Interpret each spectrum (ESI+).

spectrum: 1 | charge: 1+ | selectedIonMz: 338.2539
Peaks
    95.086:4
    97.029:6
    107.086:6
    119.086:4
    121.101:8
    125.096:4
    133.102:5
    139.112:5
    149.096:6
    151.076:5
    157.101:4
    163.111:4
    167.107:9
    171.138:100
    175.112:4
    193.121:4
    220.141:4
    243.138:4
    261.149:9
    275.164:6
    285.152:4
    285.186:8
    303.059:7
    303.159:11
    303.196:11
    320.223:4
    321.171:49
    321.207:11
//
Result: C16H36NO6+; most likely C16H32O6 as [M+NH4]+. No structure assigned. Likely class: Fatty Acyls. Confidence 0.95. RT 8.7 min.
Annotated peaks: 97.029 = C5H5O2+ | 107.086 = C8H11+ | 119.086 = C9H11+ | 121.101 = C9H13+ | 125.096 = C8H13O+ | 133.102 = C10H13+ | 139.112 = C9H15O+ loss of C7H21NO5 | 149.096 = C10H13O+ loss of C6H23NO5 | 151.076 = C9H11O2+ loss of C7H25NO4 | 157.101 = C12H13+ loss of C4H23NO6 | 167.107 = C10H15O2+ loss of C6H21NO4 | 171.138 = C10H19O2+ loss of C6H17NO4
Ranked candidates for C16H32O6 [M+NH4]+: 2-[2-[2-(2-hydroxyethoxy)ethoxy]ethoxy]ethyl octanoate, CCCCCCCC(=O)OCCOCCOCCOCCO: 0.27 | none of these: 0.73

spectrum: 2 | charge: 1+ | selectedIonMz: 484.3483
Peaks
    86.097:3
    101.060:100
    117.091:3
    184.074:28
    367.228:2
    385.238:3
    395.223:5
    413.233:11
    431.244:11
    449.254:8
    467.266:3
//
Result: C23H50NO9+; most likely C23H46O9 as [M+NH4]+. No structure assigned. Confidence 0.91. RT 8.7 min.
Annotated peaks: 101.060 = C5H9O2+ | 184.074 = C9H12O4+•

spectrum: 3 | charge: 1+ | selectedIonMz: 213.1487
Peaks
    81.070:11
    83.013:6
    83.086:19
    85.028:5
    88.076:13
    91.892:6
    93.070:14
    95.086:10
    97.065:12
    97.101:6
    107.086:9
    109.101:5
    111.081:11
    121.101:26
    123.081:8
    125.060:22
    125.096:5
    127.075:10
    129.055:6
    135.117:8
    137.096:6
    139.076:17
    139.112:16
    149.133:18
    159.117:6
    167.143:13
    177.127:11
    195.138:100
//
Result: C12H21O3+; most likely C12H20O3 as [M+H]+. No structure assigned. Confidence 0.95. RT 8.7 min.
Annotated peaks: 81.070 = C6H9+ loss of C6H12O3 | 83.013 = C4H3O2+ loss of C8H18O | 83.086 = C6H11+ loss of C6H10O3 | 85.028 = C4H5O2+ loss of C8H16O | 93.070 = C7H9+ loss of C5H12O3 | 95.086 = C7H11+ loss of C5H10O3 | 97.065 = C6H9O+ loss of C6H12O2 | 97.101 = C7H13+ loss of C5H8O3 | 107.086 = C8H11+ loss of C4H10O3 | 109.101 = C8H13+ loss of C4H8O3 | 111.081 = C7H11O+ loss of C5H10O2 | 121.101 = C9H13+ loss of C3H8O3 | 123.081 = C8H11O+ loss of C4H10O2 | 125.060 = C7H9O2+ loss of C5H12O | 125.096 = C8H13O+ loss of C4H8O2 | 127.075 = C7H11O2+ loss of C5H10O | 129.055 = C6H9O3+ loss of C6H12 | 135.117 = C10H15+ loss of C2H6O3 | 137.096 = C9H13O+ loss of C3H8O2 | 139.076 = C8H11O2+ loss of C4H10O | 139.112 = C9H15O+ loss of C3H6O2 | 149.133 = C11H17+ loss of CH2O2 + H2O | 159.117 = C12H15+ loss of 3 H2O | 167.143 = C11H19O+ loss of CH2O2 | 177.127 = C12H17O+ loss of 2 H2O | 195.138 = C12H19O2+ loss of H2O

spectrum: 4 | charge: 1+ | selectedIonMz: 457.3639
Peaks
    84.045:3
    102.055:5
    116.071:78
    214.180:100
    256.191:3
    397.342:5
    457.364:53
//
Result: Tentative composition C25H49N2O5+. Confidence 0.81. RT 8.7 min.
Annotated peaks: 102.055 = C4H8NO2+ | 116.071 = C5H10NO2+ | 214.180 = C12H24NO2+ | 397.342 = C23H45N2O3+ loss of C2H4O2 | 457.364 = C25H49N2O5+ precursor

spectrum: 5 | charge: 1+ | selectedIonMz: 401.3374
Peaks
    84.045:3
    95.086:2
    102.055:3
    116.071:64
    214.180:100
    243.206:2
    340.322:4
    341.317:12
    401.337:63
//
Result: C22H45N2O4+; most likely C22H44N2O4 as [M+H]+. No structure assigned. Confidence 0.97. RT 8.7 min.
Annotated peaks: 116.071 = C5H10NO2+ | 214.180 = C12H24NO2+ loss of C10H21NO2 | 341.317 = C20H41N2O2+ loss of C2H4O2 | 401.337 = C22H45N2O4+ precursor

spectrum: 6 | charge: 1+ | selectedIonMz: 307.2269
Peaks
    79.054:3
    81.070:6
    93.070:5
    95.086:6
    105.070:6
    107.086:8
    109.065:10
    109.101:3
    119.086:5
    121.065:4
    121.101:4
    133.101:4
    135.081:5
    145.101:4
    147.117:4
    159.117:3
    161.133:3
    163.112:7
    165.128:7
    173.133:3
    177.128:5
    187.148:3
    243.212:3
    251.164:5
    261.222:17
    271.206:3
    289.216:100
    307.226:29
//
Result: Composition C19H31O3+; not identified further. Confidence 1.00. RT 8.8 min.
Annotated peaks: 81.070 = C6H9+ | 93.070 = C7H9+ | 95.086 = C7H11+ | 105.070 = C8H9+ | 107.086 = C8H11+ | 109.065 = C7H9O+ loss of C12H22O2 | 119.086 = C9H11+ loss of C10H20O3 | 135.081 = C9H11O+ loss of C10H20O2 | 147.117 = C11H15+ loss of C8H16O3 | 163.112 = C11H15O+ loss of C8H16O2 | 165.128 = C11H17O+ loss of C8H14O2 | 177.128 = C12H17O+ loss of C7H14O2 | 251.164 = C15H23O3+ loss of C4H8 | 261.222 = C18H29O+ loss of CH2O2 | 289.216 = C19H29O2+ loss of H2O | 307.226 = C19H31O3+ precursor

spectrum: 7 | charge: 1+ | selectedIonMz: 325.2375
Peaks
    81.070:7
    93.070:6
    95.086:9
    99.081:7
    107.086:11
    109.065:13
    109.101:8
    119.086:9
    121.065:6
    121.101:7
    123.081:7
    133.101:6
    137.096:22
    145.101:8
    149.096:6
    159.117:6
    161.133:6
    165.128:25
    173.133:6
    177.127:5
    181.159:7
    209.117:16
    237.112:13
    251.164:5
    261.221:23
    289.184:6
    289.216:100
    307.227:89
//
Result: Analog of FA 18:2;O; mass difference +27.9949, +CO. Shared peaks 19, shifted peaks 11. So [M+H]+ of C19H32O4. The scaffold is a hypothesis. RT 8.8 min.
Annotated peaks: 81.070 = C6H9+ | 93.070 = C7H9+ | 95.086 = C7H11+ | 99.081 = C6H11O+ | 107.086 = C8H11+ | 109.065 = C7H9O+ | 109.101 = C8H13+ | 119.086 = C9H11+ | 121.065 = C8H9O+ | 121.101 = C9H13+ | 123.081 = C8H11O+ | 133.101 = C10H13+ loss of C9H20O4 | 137.096 = C9H13O+ loss of C10H20O3 | 145.101 = C11H13+ loss of C8H20O4 | 149.096 = C10H13O+ loss of C9H20O3 | 159.117 = C12H15+ loss of C7H18O4 | 161.133 = C12H17+ loss of C7H16O4 | 165.128 = C11H17O+ loss of C8H16O3 | 173.133 = C13H17+ loss of C6H16O4 | 177.127 = C12H17O+ loss of C7H16O3 | 181.159 = C12H21O+ loss of C7H12O3 | 251.164 = C15H23O3+ loss of C4H10O | 261.221 = C18H29O+ loss of CH2O2 + H2O | 289.216 = C19H29O2+ loss of 2 H2O | 307.227 = C19H31O3+ loss of H2O

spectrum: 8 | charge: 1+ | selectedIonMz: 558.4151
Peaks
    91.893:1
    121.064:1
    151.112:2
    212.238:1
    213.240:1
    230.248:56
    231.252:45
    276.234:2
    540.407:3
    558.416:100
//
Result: Composition C34H56NO5+; not identified further. Confidence 0.91. RT 8.8 min.
Annotated peaks: 230.248 = C14H32NO+ | 540.407 = C34H54NO4+ loss of H2O | 558.416 = C34H56NO5+ precursor

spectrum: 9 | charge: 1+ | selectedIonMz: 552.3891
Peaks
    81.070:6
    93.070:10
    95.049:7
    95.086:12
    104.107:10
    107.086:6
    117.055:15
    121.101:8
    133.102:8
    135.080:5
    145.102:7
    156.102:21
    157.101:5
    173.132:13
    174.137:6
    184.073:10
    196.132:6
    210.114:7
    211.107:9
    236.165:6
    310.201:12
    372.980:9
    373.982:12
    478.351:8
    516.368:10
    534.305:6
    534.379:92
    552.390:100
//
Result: Tentative composition C31H54NO7+. Confidence 0.77. RT 8.9 min.
Annotated peaks: 81.070 = C6H9+ | 93.070 = C7H9+ | 95.049 = C6H7O+ | 95.086 = C7H11+ | 104.107 = C5H14NO+ | 107.086 = C8H11+ | 117.055 = C5H9O3+ | 121.101 = C9H13+ | 133.102 = C10H13+ | 135.080 = C9H11O+ | 145.102 = C11H13+ | 156.102 = C8H14NO2+ | 157.101 = C12H13+ | 173.132 = C13H17+ | 184.073 = C9H12O4+• | 196.132 = C11H18NO2+ | 210.114 = C11H16NO3+ | 236.165 = C14H22NO2+ | 310.201 = C17H28NO4+ | 516.368 = C31H50NO5+ loss of 2 H2O | 534.379 = C31H52NO6+ loss of H2O | 552.390 = C31H54NO7+ precursor

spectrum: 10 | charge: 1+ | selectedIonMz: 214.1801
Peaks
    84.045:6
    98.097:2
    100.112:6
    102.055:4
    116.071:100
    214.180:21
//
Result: Composition C12H24NO2+; not identified further. Confidence 0.95. RT 9.0 min.
Annotated peaks: 84.045 = C4H6NO+ loss of C8H18O | 100.112 = C6H14N+ loss of C6H10O2 | 102.055 = C4H8NO2+ loss of C8H16 | 116.071 = C5H10NO2+ loss of C7H14 | 214.180 = C12H24NO2+ precursor

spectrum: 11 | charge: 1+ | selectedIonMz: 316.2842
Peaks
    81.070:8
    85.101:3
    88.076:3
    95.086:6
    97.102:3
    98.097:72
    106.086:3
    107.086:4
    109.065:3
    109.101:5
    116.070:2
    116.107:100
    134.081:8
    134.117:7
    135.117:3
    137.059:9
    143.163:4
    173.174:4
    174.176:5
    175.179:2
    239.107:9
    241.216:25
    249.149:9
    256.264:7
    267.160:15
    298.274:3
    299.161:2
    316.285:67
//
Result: C18H38NO3+; most likely C18H37NO3 as [M+H]+. No structure assigned. Likely class: Fatty Acyls. Confidence 0.94. RT 9.2 min.
Annotated peaks: 81.070 = C6H9+ | 95.086 = C7H11+ | 98.097 = C6H12N+ | 107.086 = C8H11+ | 109.101 = C8H13+ | 116.107 = C6H14NO+ | 134.081 = C5H12NO3+ loss of C13H26 | 134.117 = C6H16NO2+ loss of C12H22O | 241.216 = C15H29O2+ loss of C3H9NO | 256.264 = C16H34NO+ loss of C2H4O2 | 316.285 = C18H38NO3+ precursor
Ranked candidates for C18H37NO3 [M+H]+: N,N-bis(2-hydroxypropyl)dodecanamide, CCCCCCCCCCCC(=O)N(CC(C)O)CC(C)O: 0.24 | none of these: 0.76

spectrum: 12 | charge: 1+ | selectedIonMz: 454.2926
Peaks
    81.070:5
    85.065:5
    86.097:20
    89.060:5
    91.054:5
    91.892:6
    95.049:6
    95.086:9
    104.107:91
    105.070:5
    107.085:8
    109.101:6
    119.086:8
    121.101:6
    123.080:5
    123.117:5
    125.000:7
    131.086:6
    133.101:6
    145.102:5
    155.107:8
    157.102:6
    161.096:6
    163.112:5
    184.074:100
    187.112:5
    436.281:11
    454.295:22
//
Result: LPC 13:0, C21H44NO7P, [M+H]+; lysophosphatidylcholine by its class-specific fragments. RT 9.2 min.
Annotated peaks: 81.070 = C6H9+ | 85.065 = C5H9O+ | 86.097 = C5H12N+ | 89.060 = C4H9O2+ | 91.054 = C7H7+ | 95.049 = C6H7O+ | 95.086 = C7H11+ | 104.107 = C5H14NO+ | 105.070 = C8H9+ | 107.085 = C8H11+ | 109.101 = C8H13+ | 119.086 = C9H11+ | 121.101 = C9H13+ | 123.080 = C8H11O+ | 123.117 = C9H15+ | 125.000 = C2H6O4P+ | 131.086 = C10H11+ | 133.101 = C10H13+ | 145.102 = C11H13+ | 155.107 = C9H15O2+ | 157.102 = C12H13+ | 161.096 = C11H13O+ | 163.112 = C11H15O+ | 184.074 = C5H15NO4P+ | 187.112 = C13H15O+ | 436.281 = C21H43NO6P+ loss of H2O | 454.295 = C21H45NO7P+ precursor

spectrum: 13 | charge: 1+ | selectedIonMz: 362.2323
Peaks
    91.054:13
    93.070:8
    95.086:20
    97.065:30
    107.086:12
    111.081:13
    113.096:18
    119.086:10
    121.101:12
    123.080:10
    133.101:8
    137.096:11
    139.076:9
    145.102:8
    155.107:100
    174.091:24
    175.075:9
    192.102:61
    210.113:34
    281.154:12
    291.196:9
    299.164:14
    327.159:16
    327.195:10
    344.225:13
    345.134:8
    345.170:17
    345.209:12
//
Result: Composition C21H32NO4+; not identified further. Confidence 1.00. RT 9.2 min.
Annotated peaks: 91.054 = C7H7+ | 93.070 = C7H9+ | 95.086 = C7H11+ | 97.065 = C6H9O+ | 107.086 = C8H11+ | 111.081 = C7H11O+ | 113.096 = C7H13O+ | 119.086 = C9H11+ | 121.101 = C9H13+ | 123.080 = C8H11O+ | 133.101 = C10H13+ | 137.096 = C9H13O+ | 139.076 = C8H11O2+ | 145.102 = C11H13+ | 155.107 = C9H15O2+ | 174.091 = C11H12NO+ loss of C10H20O3 | 175.075 = C11H11O2+ loss of C10H21NO2 | 192.102 = C11H14NO2+ loss of C10H18O2 | 210.113 = C11H16NO3+ loss of C10H16O | 281.154 = C19H21O2+ loss of C2H11NO2 | 291.196 = C18H27O3+ loss of C3H5NO | 299.164 = C19H23O3+ loss of C2H9NO

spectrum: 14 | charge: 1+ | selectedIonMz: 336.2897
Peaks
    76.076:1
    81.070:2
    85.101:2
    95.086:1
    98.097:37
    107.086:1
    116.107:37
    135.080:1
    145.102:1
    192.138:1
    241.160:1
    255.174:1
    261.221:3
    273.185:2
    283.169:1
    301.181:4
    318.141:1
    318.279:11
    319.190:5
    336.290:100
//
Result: C21H38NO2+; most likely C21H37NO2 as [M+H]+. No structure assigned. Confidence 0.97. RT 9.2 min.
Annotated peaks: 81.070 = C6H9+ | 85.101 = C6H13+ | 98.097 = C6H12N+ | 116.107 = C6H14NO+ | 261.221 = C18H29O+ loss of C3H9NO | 318.279 = C21H36NO+ loss of H2O | 336.290 = C21H38NO2+ precursor

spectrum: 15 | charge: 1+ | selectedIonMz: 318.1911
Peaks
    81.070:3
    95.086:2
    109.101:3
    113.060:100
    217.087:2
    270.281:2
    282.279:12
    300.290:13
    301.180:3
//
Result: Composition C15H28NO6+; not identified further. Confidence 0.90. RT 9.3 min.
Annotated peaks: 113.060 = C6H9O2+

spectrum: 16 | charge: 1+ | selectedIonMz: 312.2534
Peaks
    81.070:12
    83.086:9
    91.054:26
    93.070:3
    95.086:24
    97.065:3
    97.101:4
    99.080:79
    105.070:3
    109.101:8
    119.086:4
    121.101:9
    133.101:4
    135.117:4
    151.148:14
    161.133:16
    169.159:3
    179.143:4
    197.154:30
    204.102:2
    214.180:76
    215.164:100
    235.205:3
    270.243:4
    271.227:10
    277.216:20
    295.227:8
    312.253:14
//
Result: Composition C18H34NO3+; not identified further. Confidence 0.99. RT 9.4 min.
Annotated peaks: 81.070 = C6H9+ | 83.086 = C6H11+ | 91.054 = C7H7+ | 95.086 = C7H11+ | 99.080 = C6H11O+ | 109.101 = C8H13+ | 121.101 = C9H13+ loss of C9H21NO3 | 133.101 = C10H13+ loss of C8H21NO3 | 151.148 = C11H19+ loss of C7H15NO3 | 161.133 = C12H17+ loss of C6H17NO3 | 197.154 = C12H21O2+ loss of C6H13NO | 214.180 = C12H24NO2+ loss of C6H10O | 215.164 = C12H23O3+ loss of C6H11N | 270.243 = C16H32NO2+ loss of C2H2O | 271.227 = C16H31O3+ loss of C2H3N | 277.216 = C18H29O2+ loss of H2O + NH3 | 295.227 = C18H31O3+ loss of NH3 | 312.253 = C18H34NO3+ precursor

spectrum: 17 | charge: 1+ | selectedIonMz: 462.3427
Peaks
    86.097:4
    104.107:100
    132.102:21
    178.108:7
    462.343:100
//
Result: Composition C24H48NO7+; not identified further. Confidence 0.90. RT 9.4 min.
Annotated peaks: 86.097 = C5H12N+ | 104.107 = C5H14NO+ | 132.102 = C6H14NO2+ | 178.108 = C7H16NO4+ | 462.343 = C24H48NO7+ precursor

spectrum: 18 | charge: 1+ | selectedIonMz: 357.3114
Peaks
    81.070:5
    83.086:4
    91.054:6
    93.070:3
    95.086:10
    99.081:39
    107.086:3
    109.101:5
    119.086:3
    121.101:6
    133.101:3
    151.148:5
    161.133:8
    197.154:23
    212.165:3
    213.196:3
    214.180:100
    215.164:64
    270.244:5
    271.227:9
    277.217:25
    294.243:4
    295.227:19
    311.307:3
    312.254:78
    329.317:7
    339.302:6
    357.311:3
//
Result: Composition C20H41N2O3+; not identified further. Confidence 0.98. RT 9.4 min.
Annotated peaks: 81.070 = C6H9+ | 83.086 = C6H11+ | 91.054 = C7H7+ | 95.086 = C7H11+ | 99.081 = C6H11O+ | 109.101 = C8H13+ | 121.101 = C9H13+ | 151.148 = C11H19+ | 161.133 = C12H17+ loss of C8H24N2O3 | 197.154 = C12H21O2+ loss of C8H20N2O | 214.180 = C12H24NO2+ loss of C8H17NO | 215.164 = C12H23O3+ loss of C8H18N2 | 271.227 = C16H31O3+ loss of C4H10N2 | 312.254 = C18H34NO3+ loss of C2H7N | 329.317 = C19H41N2O2+ loss of CO | 339.302 = C20H39N2O2+ loss of H2O | 357.311 = C20H41N2O3+ precursor

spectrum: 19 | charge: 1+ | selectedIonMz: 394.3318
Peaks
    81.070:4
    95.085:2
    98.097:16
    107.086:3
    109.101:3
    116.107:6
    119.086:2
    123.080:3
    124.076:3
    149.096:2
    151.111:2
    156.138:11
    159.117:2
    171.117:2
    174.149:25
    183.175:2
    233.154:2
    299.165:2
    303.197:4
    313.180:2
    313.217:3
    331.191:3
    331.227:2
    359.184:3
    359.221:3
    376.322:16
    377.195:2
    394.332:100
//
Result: C24H44NO3+; most likely C24H43NO3 as [M+H]+. No structure assigned. Confidence 0.85. RT 9.5 min.
Annotated peaks: 81.070 = C6H9+ | 95.085 = C7H11+ | 98.097 = C6H12N+ | 107.086 = C8H11+ | 109.101 = C8H13+ | 116.107 = C6H14NO+ | 119.086 = C9H11+ | 123.080 = C8H11O+ | 124.076 = C7H10NO+ | 149.096 = C10H13O+ | 151.111 = C10H15O+ | 156.138 = C9H18NO+ | 159.117 = C12H15+ | 171.117 = C13H15+ | 174.149 = C9H20NO2+ | 183.175 = C12H23O+ | 376.322 = C24H42NO2+ loss of H2O | 394.332 = C24H44NO3+ precursor

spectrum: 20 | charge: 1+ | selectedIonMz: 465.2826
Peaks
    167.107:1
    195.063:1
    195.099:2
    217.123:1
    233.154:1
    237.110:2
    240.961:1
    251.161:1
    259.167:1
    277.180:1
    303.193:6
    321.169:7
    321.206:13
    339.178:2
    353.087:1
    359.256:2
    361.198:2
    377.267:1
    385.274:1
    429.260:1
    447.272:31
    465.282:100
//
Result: C24H42NaO7+; most likely C24H42O7 as [M+Na]+. No structure assigned. Confidence 0.98. RT 9.5 min.
Annotated peaks: 167.107 = C10H15O2+ | 195.099 = C9H16NaO3+ | 237.110 = C11H18NaO4+ | 303.193 = C17H28NaO3+ loss of C7H14O4 | 321.206 = C19H29O4+ loss of C5H13NaO3 | 339.178 = C16H28NaO6+ loss of C8H14O | 359.256 = C21H36NaO3+ loss of C3H6O4 | 361.198 = C19H30NaO5+ loss of C5H12O2 | 447.272 = C24H40NaO6+ loss of H2O | 465.282 = C24H42NaO7+ precursor

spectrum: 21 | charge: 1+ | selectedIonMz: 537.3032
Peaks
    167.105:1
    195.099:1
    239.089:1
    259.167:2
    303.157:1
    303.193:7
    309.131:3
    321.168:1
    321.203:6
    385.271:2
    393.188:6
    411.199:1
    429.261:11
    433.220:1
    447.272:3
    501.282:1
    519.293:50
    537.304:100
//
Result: C27H46NaO9+; most likely C27H46O9 as [M+Na]+. No structure assigned. Confidence 0.99. RT 9.5 min.
Annotated peaks: 303.193 = C17H28NaO3+ | 309.131 = C14H22NaO6+ | 321.203 = C17H30NaO4+ | 385.271 = C23H38NaO3+ loss of C4H8O6 | 393.188 = C19H30NaO7+ loss of C8H16O2 | 429.261 = C24H38NaO5+ loss of C3H8O4 | 447.272 = C24H40NaO6+ loss of C3H6O3 | 519.293 = C27H44NaO8+ loss of H2O | 537.304 = C27H46NaO9+ precursor

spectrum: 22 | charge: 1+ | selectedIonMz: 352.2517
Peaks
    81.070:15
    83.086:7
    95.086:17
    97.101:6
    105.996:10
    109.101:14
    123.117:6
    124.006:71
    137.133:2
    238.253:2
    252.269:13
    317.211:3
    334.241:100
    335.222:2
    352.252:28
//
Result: C17H38NO4S+; most likely C17H37NO4S as [M+H]+. No structure assigned. Confidence 0.99. RT 9.6 min.
Annotated peaks: 81.070 = C6H9+ | 83.086 = C6H11+ | 95.086 = C7H11+ | 97.101 = C7H13+ | 105.996 = C2H4NO2S+ | 109.101 = C8H13+ | 123.117 = C9H15+ | 124.006 = C2H6NO3S+ | 252.269 = C17H34N+ loss of H4O4S | 334.241 = C17H36NO3S+ loss of H2O | 352.252 = C17H38NO4S+ precursor
Ranked candidates for C17H37NO4S [M+H]+: Capnine, CC(C)CCCCCCCCCCCC(O)C(N)CS(=O)(=O)O: 0.30 | CCCCCCCCCCCCCCC(O)C(N)CS(=O)(=O)O (in silico): 0.08 | none of these: 0.62

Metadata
Source given for the study: Ocean Environmental Samples
Instrument: Q Exactive
Study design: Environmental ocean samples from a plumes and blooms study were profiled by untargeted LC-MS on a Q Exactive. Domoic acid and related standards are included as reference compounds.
This injection: method: Q Exactive LC-MS
Dataset: 220420 PlumesBlooms EnvMetabOrbi
Accession: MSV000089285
